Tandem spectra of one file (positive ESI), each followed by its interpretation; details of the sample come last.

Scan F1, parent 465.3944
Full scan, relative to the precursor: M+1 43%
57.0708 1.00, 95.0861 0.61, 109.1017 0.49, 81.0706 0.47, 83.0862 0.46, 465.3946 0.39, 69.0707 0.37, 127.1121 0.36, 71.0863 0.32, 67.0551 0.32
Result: Ion formula C29H53O4+; adduct and structure open. Class: Glycerolipids. tR 1047 s. Collision energy 27.5.
Annotated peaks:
- 57.0708 C4H9+
- 67.0551 C5H7+
- 69.0707 C5H9+
- 71.0863 C5H11+
- 81.0706 C6H9+
- 83.0862 C6H11+
- 95.0861 C7H11+
- 109.1017 C8H13+
- 127.1121 C8H15O+
- 465.3946 C29H53O4+ precursor

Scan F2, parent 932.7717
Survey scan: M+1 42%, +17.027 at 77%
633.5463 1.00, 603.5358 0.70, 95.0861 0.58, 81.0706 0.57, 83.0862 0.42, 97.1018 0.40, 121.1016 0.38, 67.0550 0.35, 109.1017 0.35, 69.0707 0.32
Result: [M+NH4]+ of TG 57:9, C60H98O6 (rule-based lipid annotation). Only the total of carbons and double bonds is known. tR 1099 s. Collision energy 27.5.
Annotated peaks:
- 67.0550 C5H7+
- 69.0707 C5H9+
- 81.0706 C6H9+
- 83.0862 C6H11+
- 95.0861 C7H11+
- 97.1018 C7H13+
- 109.1017 C8H13+
- 603.5358 C39H71O4+
- 633.5463 C40H73O5+

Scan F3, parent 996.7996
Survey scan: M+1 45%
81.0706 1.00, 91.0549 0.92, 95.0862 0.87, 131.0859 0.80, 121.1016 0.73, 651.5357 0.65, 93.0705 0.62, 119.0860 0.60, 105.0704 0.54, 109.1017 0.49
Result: [M+NH4]+ of TG 62:12, C65H102O6 (rule-based lipid annotation). tR 1112 s. Collision energy 27.5.
Annotated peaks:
- 81.0706 C6H9+
- 91.0549 C7H7+
- 93.0705 C7H9+
- 95.0862 C7H11+
- 105.0704 C8H9+
- 109.1017 C8H13+
- 119.0860 C9H11+
- 131.0859 C10H11+
- 651.5357 C43H71O4+

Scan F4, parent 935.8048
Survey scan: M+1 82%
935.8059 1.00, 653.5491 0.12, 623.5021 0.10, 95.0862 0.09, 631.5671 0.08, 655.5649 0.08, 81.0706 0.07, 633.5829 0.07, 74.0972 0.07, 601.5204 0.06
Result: Tentative composition C59H108NaO6+. tR 1367 s. Collision energy 27.5.
Annotated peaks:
- 81.0706 C6H9+
- 95.0862 C7H11+
- 623.5021 C39H68NaO4+
- 653.5491 C41H74NaO4+
- 655.5649 C41H76NaO4+
- 935.8059 C59H108NaO6+ precursor

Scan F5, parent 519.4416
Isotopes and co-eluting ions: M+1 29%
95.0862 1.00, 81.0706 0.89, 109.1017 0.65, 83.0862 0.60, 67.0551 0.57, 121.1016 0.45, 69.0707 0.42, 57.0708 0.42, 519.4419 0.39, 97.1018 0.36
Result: Ion formula C33H59O4+; adduct and structure open. tR 1045 s. Collision energy 27.5.
Annotated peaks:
- 57.0708 C4H9+
- 67.0551 C5H7+
- 69.0707 C5H9+
- 81.0706 C6H9+
- 83.0862 C6H11+
- 95.0862 C7H11+
- 97.1018 C7H13+
- 109.1017 C8H13+
- 519.4419 C33H59O4+ precursor

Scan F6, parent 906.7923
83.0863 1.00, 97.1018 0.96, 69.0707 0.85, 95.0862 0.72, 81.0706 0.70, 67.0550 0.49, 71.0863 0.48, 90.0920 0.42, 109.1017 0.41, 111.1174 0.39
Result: Ion formula C59H104NO5+; adduct and structure open. Another ion of the same compound would help confirm this. tR 1206 s. Collision energy 27.5.
Annotated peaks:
- 67.0550 C5H7+
- 69.0707 C5H9+
- 71.0863 C5H11+
- 81.0706 C6H9+
- 83.0863 C6H11+
- 90.0920 C4H12NO+
- 95.0862 C7H11+
- 97.1018 C7H13+
- 109.1017 C8H13+
- 111.1174 C8H15+

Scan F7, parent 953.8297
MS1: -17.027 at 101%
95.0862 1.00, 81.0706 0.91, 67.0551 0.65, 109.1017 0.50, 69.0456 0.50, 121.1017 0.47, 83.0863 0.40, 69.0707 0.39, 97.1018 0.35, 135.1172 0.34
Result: Ion formula C60H109N2O6+; adduct and structure open. Another ion of the same compound would help confirm this. tR 1232 s. Collision energy 27.5.
Annotated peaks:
- 67.0551 C5H7+
- 69.0456 C3H5N2+
- 69.0707 C5H9+
- 81.0706 C6H9+
- 83.0863 C6H11+
- 95.0862 C7H11+
- 97.1018 C7H13+
- 109.1017 C8H13+

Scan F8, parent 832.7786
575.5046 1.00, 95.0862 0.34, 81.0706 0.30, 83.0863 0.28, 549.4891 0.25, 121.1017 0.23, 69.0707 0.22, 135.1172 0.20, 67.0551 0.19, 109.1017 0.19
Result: Ion C53H102NO5+, likely [M+NH4]+ of C53H98O5; structure open. Class: Glycerolipids. tR 1297 s. Collision energy 27.5.
Annotated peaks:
- 67.0551 C5H7+
- 69.0707 C5H9+
- 81.0706 C6H9+
- 83.0863 C6H11+
- 95.0862 C7H11+
- 109.1017 C8H13+
- 549.4891 C35H65O4+
- 575.5046 C37H67O4+

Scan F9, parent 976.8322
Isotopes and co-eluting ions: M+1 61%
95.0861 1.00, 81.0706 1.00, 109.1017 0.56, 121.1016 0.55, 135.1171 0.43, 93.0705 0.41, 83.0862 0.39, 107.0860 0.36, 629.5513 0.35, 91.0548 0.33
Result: Ion C63H110NO6+, likely [M+NH4]+ of C63H106O6; structure open. tR 1210 s. Collision energy 27.5.
Annotated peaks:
- 81.0706 C6H9+
- 83.0862 C6H11+
- 91.0548 C7H7+
- 93.0705 C7H9+
- 95.0861 C7H11+
- 107.0860 C8H11+
- 109.1017 C8H13+
- 629.5513 C41H73O4+

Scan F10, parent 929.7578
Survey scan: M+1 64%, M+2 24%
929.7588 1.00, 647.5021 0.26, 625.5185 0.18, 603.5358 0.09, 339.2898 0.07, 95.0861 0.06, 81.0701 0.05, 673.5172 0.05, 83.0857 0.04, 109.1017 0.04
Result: Ion C59H102NaO6+, likely [M+Na]+ of C59H102O6; structure open. Class: Glycerolipids. tR 1210 s. Collision energy 27.5.
Annotated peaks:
- 81.0701 C6H9+
- 83.0857 C6H11+
- 95.0861 C7H11+
- 109.1017 C8H13+
- 625.5185 C39H70NaO4+
- 647.5021 C41H68NaO4+
- 929.7588 C59H102NaO6+ precursor

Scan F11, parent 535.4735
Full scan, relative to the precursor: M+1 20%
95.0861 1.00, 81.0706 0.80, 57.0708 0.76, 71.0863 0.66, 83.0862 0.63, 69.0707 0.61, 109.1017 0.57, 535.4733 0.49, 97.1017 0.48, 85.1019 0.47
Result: Ion formula C34H63O4+; adduct and structure open. tR 1141 s. Collision energy 27.5.
Annotated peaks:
- 57.0708 C4H9+
- 69.0707 C5H9+
- 71.0863 C5H11+
- 81.0706 C6H9+
- 83.0862 C6H11+
- 85.1019 C6H13+
- 95.0861 C7H11+
- 97.1017 C7H13+
- 109.1017 C8H13+
- 535.4733 C34H63O4+ precursor

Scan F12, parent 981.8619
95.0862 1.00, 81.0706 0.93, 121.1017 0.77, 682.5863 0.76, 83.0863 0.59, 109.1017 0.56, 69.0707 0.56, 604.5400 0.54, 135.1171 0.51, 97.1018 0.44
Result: Tentative composition C62H113N2O6+. Another ion of the same compound would help confirm this. tR 1301 s. Collision energy 27.5.
Annotated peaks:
- 69.0707 C5H9+
- 81.0706 C6H9+
- 83.0863 C6H11+
- 95.0862 C7H11+
- 97.1018 C7H13+
- 109.1017 C8H13+

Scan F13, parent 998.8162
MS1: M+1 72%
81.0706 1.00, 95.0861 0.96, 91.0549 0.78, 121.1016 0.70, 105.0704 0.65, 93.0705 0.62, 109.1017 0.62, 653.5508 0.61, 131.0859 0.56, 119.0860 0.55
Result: triacylglycerol; TG 62:11; C65H104O6; [M+NH4]+. tR 1159 s. Collision energy 27.5.
Annotated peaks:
- 81.0706 C6H9+
- 91.0549 C7H7+
- 93.0705 C7H9+
- 95.0861 C7H11+
- 105.0704 C8H9+
- 109.1017 C8H13+
- 119.0860 C9H11+
- 131.0859 C10H11+

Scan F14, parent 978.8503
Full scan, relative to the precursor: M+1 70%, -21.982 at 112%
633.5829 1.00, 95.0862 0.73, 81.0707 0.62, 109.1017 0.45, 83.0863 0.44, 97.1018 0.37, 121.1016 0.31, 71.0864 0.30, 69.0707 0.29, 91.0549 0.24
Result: Tentative composition C63H112NO6+. tR 1319 s. Collision energy 27.5.
Annotated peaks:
- 69.0707 C5H9+
- 71.0864 C5H11+
- 81.0707 C6H9+
- 83.0863 C6H11+
- 91.0549 C7H7+
- 95.0862 C7H11+
- 97.1018 C7H13+
- 109.1017 C8H13+
- 633.5829 C41H77O4+

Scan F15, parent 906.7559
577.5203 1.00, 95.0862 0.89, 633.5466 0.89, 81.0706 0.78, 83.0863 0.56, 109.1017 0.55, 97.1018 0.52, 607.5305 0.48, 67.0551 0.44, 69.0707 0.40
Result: Tentative composition C58H100NO6+. tR 1109 s. Collision energy 27.5.
Annotated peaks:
- 67.0551 C5H7+
- 69.0707 C5H9+
- 81.0706 C6H9+
- 83.0863 C6H11+
- 95.0862 C7H11+
- 97.1018 C7H13+
- 109.1017 C8H13+
- 577.5203 C37H69O4+
- 607.5305 C38H71O5+
- 633.5466 C40H73O5+

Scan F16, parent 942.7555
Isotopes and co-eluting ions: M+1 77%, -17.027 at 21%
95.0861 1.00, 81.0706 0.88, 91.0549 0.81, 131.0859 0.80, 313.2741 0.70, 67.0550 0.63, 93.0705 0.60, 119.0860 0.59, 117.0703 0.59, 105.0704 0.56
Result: Ion formula C61H100NO6+; adduct and structure open. Class: Glycerolipids. tR 1073 s. Collision energy 27.5.
Annotated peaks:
- 67.0550 C5H7+
- 81.0706 C6H9+
- 91.0549 C7H7+
- 93.0705 C7H9+
- 95.0861 C7H11+
- 105.0704 C8H9+
- 117.0703 C9H9+
- 119.0860 C9H11+
- 131.0859 C10H11+
- 313.2741 C19H37O3+

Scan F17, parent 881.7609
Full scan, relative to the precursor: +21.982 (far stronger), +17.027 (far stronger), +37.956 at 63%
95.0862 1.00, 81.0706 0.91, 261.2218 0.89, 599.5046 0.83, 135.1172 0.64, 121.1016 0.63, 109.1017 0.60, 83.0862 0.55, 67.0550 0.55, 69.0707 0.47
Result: Unknown. tR 1185 s. Collision energy 27.5.

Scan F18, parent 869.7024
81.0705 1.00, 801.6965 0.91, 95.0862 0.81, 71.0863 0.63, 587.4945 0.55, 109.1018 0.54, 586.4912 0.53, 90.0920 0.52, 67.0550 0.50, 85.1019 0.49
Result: Tentative composition C53H98KO6+. tR 1248 s. Collision energy 27.5.
Annotated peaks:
- 67.0550 C5H7+
- 71.0863 C5H11+
- 81.0705 C6H9+
- 85.1019 C6H13+
- 95.0862 C7H11+
- 109.1018 C8H13+

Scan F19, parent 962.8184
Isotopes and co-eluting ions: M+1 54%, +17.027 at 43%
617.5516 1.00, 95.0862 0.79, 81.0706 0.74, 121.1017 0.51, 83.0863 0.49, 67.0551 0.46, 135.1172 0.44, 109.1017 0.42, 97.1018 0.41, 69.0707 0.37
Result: Level 3: TG 59:8 | C62H104O6 | [M+NH4]+. tR 1214 s. Collision energy 27.5.
Annotated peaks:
- 67.0551 C5H7+
- 69.0707 C5H9+
- 81.0706 C6H9+
- 83.0863 C6H11+
- 95.0862 C7H11+
- 97.1018 C7H13+
- 109.1017 C8H13+
- 617.5516 C40H73O4+

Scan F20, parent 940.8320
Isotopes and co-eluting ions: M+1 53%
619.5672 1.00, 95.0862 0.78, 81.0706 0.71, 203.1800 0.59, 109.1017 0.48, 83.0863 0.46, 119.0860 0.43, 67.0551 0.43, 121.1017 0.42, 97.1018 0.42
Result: Ion formula C60H110NO6+; adduct and structure open. tR 1316 s. Collision energy 27.5.
Annotated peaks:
- 67.0551 C5H7+
- 81.0706 C6H9+
- 83.0863 C6H11+
- 95.0862 C7H11+
- 97.1018 C7H13+
- 109.1017 C8H13+
- 119.0860 C9H11+
- 203.1800 C15H23+
- 619.5672 C40H75O4+

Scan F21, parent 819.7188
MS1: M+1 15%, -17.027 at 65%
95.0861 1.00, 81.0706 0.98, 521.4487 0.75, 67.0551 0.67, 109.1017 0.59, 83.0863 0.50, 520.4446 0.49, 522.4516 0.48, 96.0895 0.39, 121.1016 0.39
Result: Ion formula C50H95N2O6+; adduct and structure open. Another ion of the same compound would help confirm this. tR 1051 s. Collision energy 27.5.
Annotated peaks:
- 67.0551 C5H7+
- 81.0706 C6H9+
- 83.0863 C6H11+
- 95.0861 C7H11+
- 109.1017 C8H13+

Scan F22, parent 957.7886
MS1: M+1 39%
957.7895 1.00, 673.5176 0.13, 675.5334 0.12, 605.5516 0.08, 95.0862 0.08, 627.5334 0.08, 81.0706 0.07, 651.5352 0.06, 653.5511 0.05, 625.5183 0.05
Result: Ion C61H106NaO6+, likely [M+Na]+ of C61H106O6; structure open. tR 1277 s. Collision energy 27.5.
Annotated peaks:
- 81.0706 C6H9+
- 95.0862 C7H11+
- 625.5183 C39H70NaO4+
- 627.5334 C39H72NaO4+
- 651.5352 C41H72NaO4+
- 673.5176 C43H70NaO4+
- 675.5334 C43H72NaO4+
- 957.7895 C61H106NaO6+ precursor

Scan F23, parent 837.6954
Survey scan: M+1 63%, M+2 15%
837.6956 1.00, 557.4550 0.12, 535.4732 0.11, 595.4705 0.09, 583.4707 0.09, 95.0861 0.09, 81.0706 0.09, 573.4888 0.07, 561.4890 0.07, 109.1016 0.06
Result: Tentative composition C52H94NaO6+. tR 1147 s. Collision energy 27.5.
Annotated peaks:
- 81.0706 C6H9+
- 95.0861 C7H11+
- 109.1016 C8H13+
- 557.4550 C34H62NaO4+
- 583.4707 C36H64NaO4+
- 595.4705 C37H64NaO4+
- 837.6956 C52H94NaO6+ precursor

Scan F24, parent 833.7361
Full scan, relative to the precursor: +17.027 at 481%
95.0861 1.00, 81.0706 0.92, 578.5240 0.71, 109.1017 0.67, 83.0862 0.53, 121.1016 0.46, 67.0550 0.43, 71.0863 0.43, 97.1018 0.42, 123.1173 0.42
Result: Ion formula C51H97N2O6+; adduct and structure open. Another ion of the same compound would help confirm this. tR 1182 s. Collision energy 27.5.
Annotated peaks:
- 67.0550 C5H7+
- 71.0863 C5H11+
- 81.0706 C6H9+
- 83.0862 C6H11+
- 95.0861 C7H11+
- 97.1018 C7H13+
- 109.1017 C8H13+

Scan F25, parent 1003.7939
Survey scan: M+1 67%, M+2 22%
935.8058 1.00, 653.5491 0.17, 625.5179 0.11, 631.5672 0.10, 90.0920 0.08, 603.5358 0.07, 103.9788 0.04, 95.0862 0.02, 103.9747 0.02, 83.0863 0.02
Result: Unassigned. tR 1350 s. Collision energy 27.5.

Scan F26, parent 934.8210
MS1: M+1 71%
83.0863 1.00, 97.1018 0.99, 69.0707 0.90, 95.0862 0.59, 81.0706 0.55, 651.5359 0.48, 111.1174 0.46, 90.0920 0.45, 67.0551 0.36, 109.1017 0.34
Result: Ion formula C61H108NO5+; adduct and structure open. Another ion of the same compound would help confirm this. tR 1271 s. Collision energy 27.5.
Annotated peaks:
- 67.0551 C5H7+
- 69.0707 C5H9+
- 81.0706 C6H9+
- 83.0863 C6H11+
- 90.0920 C4H12NO+
- 95.0862 C7H11+
- 97.1018 C7H13+
- 109.1017 C8H13+
- 111.1174 C8H15+
- 651.5359 C43H71O4+

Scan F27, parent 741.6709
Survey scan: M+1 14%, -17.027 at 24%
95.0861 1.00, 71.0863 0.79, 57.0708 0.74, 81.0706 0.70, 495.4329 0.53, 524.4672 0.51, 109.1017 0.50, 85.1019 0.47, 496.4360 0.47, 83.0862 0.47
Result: Ion formula C44H89N2O6+; adduct and structure open. Another ion of the same compound would help confirm this. tR 1038 s. Collision energy 27.5.
Annotated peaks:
- 57.0708 C4H9+
- 71.0863 C5H11+
- 81.0706 C6H9+
- 83.0862 C6H11+
- 85.1019 C6H13+
- 95.0861 C7H11+
- 109.1017 C8H13+

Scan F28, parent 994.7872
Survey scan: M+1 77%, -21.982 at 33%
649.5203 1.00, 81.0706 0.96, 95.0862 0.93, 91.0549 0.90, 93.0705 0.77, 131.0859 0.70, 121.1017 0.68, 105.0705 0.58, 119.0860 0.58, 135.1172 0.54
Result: triacylglycerol; TG 62:13; C65H100O6; [M+NH4]+. tR 1086 s. Collision energy 27.5.
Annotated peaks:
- 81.0706 C6H9+
- 91.0549 C7H7+
- 93.0705 C7H9+
- 95.0862 C7H11+
- 105.0705 C8H9+
- 119.0860 C9H11+
- 131.0859 C10H11+
- 649.5203 C43H69O4+

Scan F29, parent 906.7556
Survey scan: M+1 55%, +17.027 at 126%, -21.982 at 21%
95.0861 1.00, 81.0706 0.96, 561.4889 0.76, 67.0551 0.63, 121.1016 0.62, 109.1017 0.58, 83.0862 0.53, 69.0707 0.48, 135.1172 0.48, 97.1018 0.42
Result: Tentative composition C58H100NO6+. tR 1088 s. Collision energy 27.5.
Annotated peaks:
- 67.0551 C5H7+
- 69.0707 C5H9+
- 81.0706 C6H9+
- 83.0862 C6H11+
- 95.0861 C7H11+
- 97.1018 C7H13+
- 109.1017 C8H13+
- 561.4889 C36H65O4+

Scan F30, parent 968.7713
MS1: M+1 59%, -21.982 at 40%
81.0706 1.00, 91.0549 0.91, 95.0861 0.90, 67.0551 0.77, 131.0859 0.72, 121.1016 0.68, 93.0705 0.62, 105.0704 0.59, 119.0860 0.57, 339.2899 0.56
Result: Ion C63H102NO6+, likely [M+NH4]+ of C63H98O6; structure open. Class: Glycerolipids. tR 1065 s. Collision energy 27.5.
Annotated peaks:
- 67.0551 C5H7+
- 81.0706 C6H9+
- 91.0549 C7H7+
- 93.0705 C7H9+
- 95.0861 C7H11+
- 105.0704 C8H9+
- 119.0860 C9H11+
- 131.0859 C10H11+
- 339.2899 C21H39O3+

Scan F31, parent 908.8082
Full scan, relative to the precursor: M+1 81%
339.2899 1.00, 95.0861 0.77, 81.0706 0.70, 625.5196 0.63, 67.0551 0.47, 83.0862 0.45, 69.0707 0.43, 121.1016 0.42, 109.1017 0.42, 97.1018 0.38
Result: Ion formula C59H106NO5+; adduct and structure open. Another ion of the same compound would help confirm this. tR 1272 s. Collision energy 27.5.
Annotated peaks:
- 67.0551 C5H7+
- 69.0707 C5H9+
- 81.0706 C6H9+
- 83.0862 C6H11+
- 95.0861 C7H11+
- 97.1018 C7H13+
- 109.1017 C8H13+
- 339.2899 C21H39O3+

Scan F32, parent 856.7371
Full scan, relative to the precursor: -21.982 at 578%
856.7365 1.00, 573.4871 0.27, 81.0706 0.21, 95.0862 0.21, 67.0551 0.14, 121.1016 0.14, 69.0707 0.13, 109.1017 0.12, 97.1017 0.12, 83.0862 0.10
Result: Ion formula C52H99NNaO6+; adduct and structure open. Another ion of the same compound would help confirm this. tR 1232 s. Collision energy 27.5.
Annotated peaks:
- 67.0551 C5H7+
- 69.0707 C5H9+
- 81.0706 C6H9+
- 83.0862 C6H11+
- 95.0862 C7H11+
- 97.1017 C7H13+
- 109.1017 C8H13+
- 573.4871 C35H66NaO4+
- 856.7365 C52H99NNaO6+ precursor

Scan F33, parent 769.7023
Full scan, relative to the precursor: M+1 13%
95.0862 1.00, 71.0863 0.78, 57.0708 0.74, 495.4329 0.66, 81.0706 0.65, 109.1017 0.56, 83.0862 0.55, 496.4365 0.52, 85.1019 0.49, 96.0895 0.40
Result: Ion formula C46H93N2O6+; adduct and structure open. Another ion of the same compound would help confirm this. tR 1111 s. Collision energy 27.5.
Annotated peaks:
- 57.0708 C4H9+
- 71.0863 C5H11+
- 81.0706 C6H9+
- 83.0862 C6H11+
- 85.1019 C6H13+
- 95.0862 C7H11+
- 109.1017 C8H13+

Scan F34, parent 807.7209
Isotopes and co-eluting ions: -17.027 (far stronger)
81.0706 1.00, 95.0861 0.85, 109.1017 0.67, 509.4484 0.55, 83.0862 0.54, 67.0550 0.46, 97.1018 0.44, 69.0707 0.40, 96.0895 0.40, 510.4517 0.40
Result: Ion formula C49H95N2O6+; adduct and structure open. Another ion of the same compound would help confirm this. tR 1079 s. Collision energy 27.5.
Annotated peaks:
- 67.0550 C5H7+
- 69.0707 C5H9+
- 81.0706 C6H9+
- 83.0862 C6H11+
- 95.0861 C7H11+
- 97.1018 C7H13+
- 109.1017 C8H13+

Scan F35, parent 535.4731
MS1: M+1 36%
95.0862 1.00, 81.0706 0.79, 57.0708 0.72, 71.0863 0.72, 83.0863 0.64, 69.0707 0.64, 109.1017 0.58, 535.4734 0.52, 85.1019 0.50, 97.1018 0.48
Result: Ion formula C34H63O4+; adduct and structure open. Class: Glycerolipids. tR 1201 s. Collision energy 27.5.
Annotated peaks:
- 57.0708 C4H9+
- 69.0707 C5H9+
- 71.0863 C5H11+
- 81.0706 C6H9+
- 83.0863 C6H11+
- 85.1019 C6H13+
- 95.0862 C7H11+
- 97.1018 C7H13+
- 109.1017 C8H13+
- 535.4734 C34H63O4+ precursor

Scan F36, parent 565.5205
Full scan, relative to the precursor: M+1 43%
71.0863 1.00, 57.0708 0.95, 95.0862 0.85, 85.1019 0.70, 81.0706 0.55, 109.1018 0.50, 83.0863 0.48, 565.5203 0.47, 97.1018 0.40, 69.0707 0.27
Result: Ion formula C36H69O4+; adduct and structure open. tR 1337 s. Collision energy 27.5.
Annotated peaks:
- 57.0708 C4H9+
- 69.0707 C5H9+
- 71.0863 C5H11+
- 81.0706 C6H9+
- 83.0863 C6H11+
- 85.1019 C6H13+
- 95.0862 C7H11+
- 97.1018 C7H13+
- 109.1018 C8H13+
- 565.5203 C36H69O4+ precursor

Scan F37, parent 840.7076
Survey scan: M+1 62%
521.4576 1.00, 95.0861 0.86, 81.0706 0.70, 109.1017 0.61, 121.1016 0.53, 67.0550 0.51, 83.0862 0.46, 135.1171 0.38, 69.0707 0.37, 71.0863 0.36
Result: Ion C53H94NO6+, likely [M+NH4]+ of C53H90O6; structure open. Class: Glycerolipids. tR 1045 s. Collision energy 27.5.
Annotated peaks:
- 67.0550 C5H7+
- 69.0707 C5H9+
- 71.0863 C5H11+
- 81.0706 C6H9+
- 83.0862 C6H11+
- 95.0861 C7H11+
- 109.1017 C8H13+
- 521.4576 C33H61O4+

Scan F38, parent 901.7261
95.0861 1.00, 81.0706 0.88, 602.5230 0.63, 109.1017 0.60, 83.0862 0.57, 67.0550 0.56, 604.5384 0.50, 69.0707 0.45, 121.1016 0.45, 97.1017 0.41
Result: Tentative composition C57H98NaO6+. tR 1206 s. Collision energy 27.5.
Annotated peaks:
- 67.0550 C5H7+
- 69.0707 C5H9+
- 81.0706 C6H9+
- 83.0862 C6H11+
- 95.0861 C7H11+
- 97.1017 C7H13+
- 109.1017 C8H13+

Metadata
Organism: Homo sapiens
Acquired on: Thermo Q Exactive Orbitrap
Study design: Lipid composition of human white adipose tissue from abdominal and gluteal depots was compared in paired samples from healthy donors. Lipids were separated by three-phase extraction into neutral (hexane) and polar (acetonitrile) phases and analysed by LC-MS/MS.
Extract: hexane phase (neutral lipids)
Clinical group: healthy
Material: adipose tissue
Run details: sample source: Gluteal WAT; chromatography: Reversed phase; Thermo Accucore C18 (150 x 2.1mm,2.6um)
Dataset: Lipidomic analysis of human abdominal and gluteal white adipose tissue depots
